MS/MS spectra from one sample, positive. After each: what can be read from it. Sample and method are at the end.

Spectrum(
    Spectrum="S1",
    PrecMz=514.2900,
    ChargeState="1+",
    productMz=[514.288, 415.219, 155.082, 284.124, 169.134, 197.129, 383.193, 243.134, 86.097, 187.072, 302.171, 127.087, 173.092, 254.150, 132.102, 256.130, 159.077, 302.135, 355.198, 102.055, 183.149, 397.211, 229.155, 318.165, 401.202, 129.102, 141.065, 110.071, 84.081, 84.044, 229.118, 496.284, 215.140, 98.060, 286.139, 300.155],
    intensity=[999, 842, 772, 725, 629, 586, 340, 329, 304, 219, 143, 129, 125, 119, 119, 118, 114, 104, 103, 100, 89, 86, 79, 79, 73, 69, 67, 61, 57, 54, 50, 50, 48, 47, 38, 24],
    annotation=["C23H40N5O8+ (precursor)", "C18H31N4O7+ (C5H9NO lost)", "C7H11N2O2+", "C12H18N3O5+", "C9H17N2O+", "C10H17N2O2+", "C17H27N4O6+", "C11H19N2O4+", "C5H12N+", "C7H11N2O4+", "C13H24N3O5+", "C6H11N2O+", "C7H13N2O3+", "C12H20N3O3+", "C6H14NO2+", "C11H18N3O4+", "C6H11N2O3+", "C12H20N3O6+", "C16H27N4O5+", "C4H8NO2+", "C10H19N2O+", "", "C11H21N2O3+", "", "C17H29N4O7+", "C6H13N2O+", "C6H9N2O2+", "C5H8N3+", "C5H10N+", "C4H6NO+", "C10H17N2O4+", "", "C10H19N2O3+", "C5H8NO+", "C12H20N3O5+", ""]
)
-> C23H40N5O8+; most likely C23H39N5O8 as [M+H]+. No structure assigned. Estimated probability 0.94. tR 2.0 min.

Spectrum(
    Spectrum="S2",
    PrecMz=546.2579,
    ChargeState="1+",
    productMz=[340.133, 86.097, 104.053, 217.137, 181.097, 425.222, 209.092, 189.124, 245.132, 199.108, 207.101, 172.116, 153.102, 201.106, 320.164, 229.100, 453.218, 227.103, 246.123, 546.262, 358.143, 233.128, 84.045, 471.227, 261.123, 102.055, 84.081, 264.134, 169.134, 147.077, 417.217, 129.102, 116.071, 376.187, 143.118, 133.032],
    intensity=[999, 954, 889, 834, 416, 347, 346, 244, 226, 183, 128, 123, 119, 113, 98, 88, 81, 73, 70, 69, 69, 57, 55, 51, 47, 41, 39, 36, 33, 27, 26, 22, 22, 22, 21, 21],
    annotation=["C15H22N3O4S+", "C5H12N+", "C4H10NS+", "C10H21N2OS+", "C9H13N2O2+", "", "C10H13N2O3+", "C8H17N2O3+", "", "C9H15N2O3+", "C10H13N3O2+•", "C9H18NS+", "C8H13N2O+", "C9H17N2OS+", "", "C10H17N2O2S+", "C21H33N4O5S+ (C2H7NO3 lost)", "C10H15N2O4+", "C13H16N3O2+", "C23H40N5O8S+ (precursor)", "C15H24N3O5S+", "C13H17N2O2+", "C4H6NO+", "C21H35N4O6S+ (C2H5NO2 lost)", "C14H17N2O3+", "C4H8NO2+", "", "", "", "", "", "", "", "", "", ""]
)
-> C23H40N5O8S+; most likely C23H39N5O8S as [M+H]+. No structure assigned. Likely class: Polypeptides. Estimated probability 0.99. tR 2.0 min.
Ranked candidates for C23H39N5O8S [M+H]+: CSCCC(NC(=O)C1CCCN1C(=O)C(N)CCC(=O)O)C(=O)NC(CC(C)C)C(=O)NCC(=O)O (in silico): 12% | CCC(C)C(NC(=O)C(CCSC)NC(=O)C1CCCN1C(=O)C(N)CCC(=O)O)C(=O)NCC(=O)O (in silico): 4% | other: 84%

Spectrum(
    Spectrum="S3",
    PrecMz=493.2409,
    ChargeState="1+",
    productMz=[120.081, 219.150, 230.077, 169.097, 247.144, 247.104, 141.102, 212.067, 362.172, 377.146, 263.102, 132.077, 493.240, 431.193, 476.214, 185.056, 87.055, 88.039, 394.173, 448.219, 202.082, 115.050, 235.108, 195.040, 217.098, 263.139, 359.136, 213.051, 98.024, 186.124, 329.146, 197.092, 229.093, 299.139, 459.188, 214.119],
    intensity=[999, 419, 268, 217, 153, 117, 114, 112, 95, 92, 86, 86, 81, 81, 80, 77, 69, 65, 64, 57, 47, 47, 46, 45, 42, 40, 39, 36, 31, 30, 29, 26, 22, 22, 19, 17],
    annotation=["C8H10N+", "C13H19N2O+", "C8H12N3O5+", "C8H13N2O2+", "C14H19N2O2+", "C8H15N4O5+", "C7H13N2O+", "C8H10N3O4+", "C18H24N3O5+", "C17H21N4O6+", "C13H15N2O4+", "C4H10N3O2+", "C22H33N6O7+ (precursor)", "C21H27N4O6+ (CH6N2O lost)", "C22H30N5O7+ (NH3 lost)", "C7H9N2O4+", "C3H7N2O+", "C3H6NO2+", "C17H24N5O6+ (C5H9NO lost)", "C21H30N5O6+ (CH3NO lost)", "C7H12N3O4+", "C4H7N2O2+", "C12H15N2O3+", "C8H7N2O4+", "C12H13N2O2+", "C14H19N2O3+", "", "", "", "", "", "", "", "", "", ""]
)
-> C22H33N6O7+; most likely C22H32N6O7 as [M+H]+. No structure assigned. Likely class: Polypeptides. Estimated probability 0.98. tR 2.1 min.

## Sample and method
Source: Bacillus subtilis
Instrument: Q Exactive
Preparation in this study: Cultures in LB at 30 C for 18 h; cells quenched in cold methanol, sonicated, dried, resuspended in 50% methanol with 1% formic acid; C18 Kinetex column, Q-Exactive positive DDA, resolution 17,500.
Medium: LB
Title: Bacilus subtilis fungus interaction II
Tags: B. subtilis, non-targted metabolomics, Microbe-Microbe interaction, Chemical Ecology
